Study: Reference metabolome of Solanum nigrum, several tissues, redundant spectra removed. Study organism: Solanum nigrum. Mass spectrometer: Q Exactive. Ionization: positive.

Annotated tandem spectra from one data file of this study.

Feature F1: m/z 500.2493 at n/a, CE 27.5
67.055,17 C5H7+; 69.034,42 C4H5O+
79.055,17 C6H7+; 81.034,43 C5H5O+
81.071,15 C6H9+; 85.029,100 C4H5O2+
87.008,40 C3H3O3+; 91.055,29 C7H7+
97.029,31 C5H5O2+; 105.019,34 C3H5O4+
105.070,20 C8H9+; 109.029,36 C6H5O2+
117.070,15 C9H9+; 127.039,55 C6H7O3+
129.070,17 C10H9+; 131.086,17 C10H11+
145.049,20 C6H9O4+; 235.169,16 C15H23O2+
ID: C24H38NO10+; most likely C24H34O10 as [M+NH4]+. No structure assigned.

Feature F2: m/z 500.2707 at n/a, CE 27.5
67.055,10 C5H7+; 70.066,10
79.055,11 C6H7+; 81.034,100 C5H5O+
81.071,11 C6H9+; 83.086,21 C6H11+
91.055,11 C7H7+; 95.050,33 C6H7O+
105.071,9 C8H9+; 111.081,9 C7H11O+
119.086,11 C9H11+; 129.070,8 C10H9+
157.101,9 C12H13+; 175.112,15 C12H15O+
193.123,63 C12H17O2+; 267.160,43 C15H23O4+
285.170,85; 309.170,11
ID: C21H42NO12+; most likely C21H38O12 as [M+NH4]+. No structure assigned.

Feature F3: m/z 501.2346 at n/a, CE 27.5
55.055,9 C4H7+; 70.066,2
72.082,100 C4H10N+; 91.055,3
119.049,5 C8H7O+; 136.076,73 C8H10NO+
165.054,3; 182.081,7 C9H12NO3+
193.097,40 C10H13N2O2+; 221.092,42 C11H13N2O3+
275.139,5 C15H19N2O3+; 281.150,21 C14H21N2O4+
320.160,13 C16H22N3O4+
ID: C25H33N4O7+; most likely C25H32N4O7 as [M+H]+. No structure assigned.
Ranked candidates for C25H32N4O7 [M+H]+: CC(C)C(NC(=O)C(Cc1ccc(O)cc1)NC(=O)CN)C(=O)NC(Cc1ccc(O)cc1)C(=O)O (in silico), p=0.22 | not listed, p=0.78

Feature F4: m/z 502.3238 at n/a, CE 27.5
55.055,6 C4H7+; 69.071,5 C5H9+
70.066,11 C4H8N+; 72.082,70 C4H10N+
86.097,100 C5H12N+; 142.123,7 C8H16NO+
185.165,10 C10H21N2O+; 187.144,7 C9H19N2O2+
189.123,8 C8H17N2O3+; 197.129,23 C10H17N2O2+
213.160,9 C11H21N2O2+; 215.118,6
215.139,9 C10H19N2O3+; 288.192,6
296.197,35 C15H26N3O3+; 314.207,13 C15H28N3O4+
399.297,6 C20H39N4O4+; 427.291,5 C21H39N4O5+ loss of C2H5NO2
ID: C23H44N5O7+; most likely C23H43N5O7 as [M+H]+. No structure assigned.

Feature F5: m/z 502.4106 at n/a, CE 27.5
55.055,9 C4H7+; 57.034,13 C3H5O+
57.071,25 C4H9+; 59.050,3
67.055,65 C5H7+; 69.071,7 C5H9+
71.086,19 C5H11+; 81.071,16 C6H9+
83.086,9 C6H11+; 85.102,11 C6H13+
95.086,14 C7H11+; 109.102,60 C8H13+
119.086,4; 155.107,6 C9H15O2+
173.118,18 C9H17O3+; 229.144,100 C12H21O4+
313.274,92 C19H37O3+; 467.374,60 C28H51O5+ loss of H2O + NH3
ID: Ion formula probably C28H56NO6+.

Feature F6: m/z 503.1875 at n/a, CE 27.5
57.034,4; 61.029,3
69.034,16 C4H5O+; 71.050,5 C4H7O+
72.082,3; 81.034,21 C5H5O+
85.029,16 C4H5O2+; 86.097,3
97.029,7 C5H5O2+; 99.045,7 C5H7O2+
127.039,4; 161.071,7 C9H9N2O+
163.087,4; 189.066,5 C10H9N2O2+
191.082,6 C10H11N2O2+; 207.077,100 C10H11N2O3+
323.124,34 C15H19N2O6+; 341.134,96 C15H21N2O7+
ID: C21H31N2O12+; most likely C21H30N2O12 as [M+H]+. No structure assigned.

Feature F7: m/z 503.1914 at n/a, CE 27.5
85.029,5 C4H5O2+; 105.070,7 C8H9+
122.036,6; 137.060,100 C8H9O2+
161.060,13 C10H9O2+; 175.076,27 C11H11O2+
187.075,9 C12H11O2+; 191.086,6 C15H11+
199.076,7 C13H11O2+; 203.086,5 C16H11+
219.081,11 C16H11O+; 231.080,5 C17H11O+
247.075,6 C17H11O2+; 251.107,15 C17H15O2+
279.102,11 C18H15O3+; 291.102,9 C19H15O3+
311.128,26 C19H19O4+; 323.128,14 C20H19O4+
ID: [M+H-H2O]+ of Dehydrodiconiferyl alcohol 4-O-beta-D-glucopyranoside (C26H32O11); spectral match. COc1cc(C2Oc3c(OC)cc(C=CCO)cc3C2CO)ccc1OC1OC(CO)C(O)C(O)C1O Regioisomers cannot be ruled out by MS2. Compound class: Phenylpropanoids and polyketides > 2-arylbenzofuran flavonoids.

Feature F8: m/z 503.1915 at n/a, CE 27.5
69.034,9 C4H5O+; 85.029,17 C4H5O2+
122.036,9; 137.060,100 C8H9O2+
161.060,11 C10H9O2+; 163.075,9 C10H11O2+
175.076,40 C11H11O2+; 187.076,7 C12H11O2+
199.076,14 C13H11O2+; 203.086,8 C16H11+
219.081,8 C16H11O+; 231.081,10 C17H11O+
251.107,9 C17H15O2+; 279.102,9 C18H15O3+
291.102,11 C19H15O3+; 311.128,24 C19H19O4+
323.128,21 C20H19O4+; 503.190,10 C26H31O10+ (precursor)
ID: The ion is C26H31O10+.
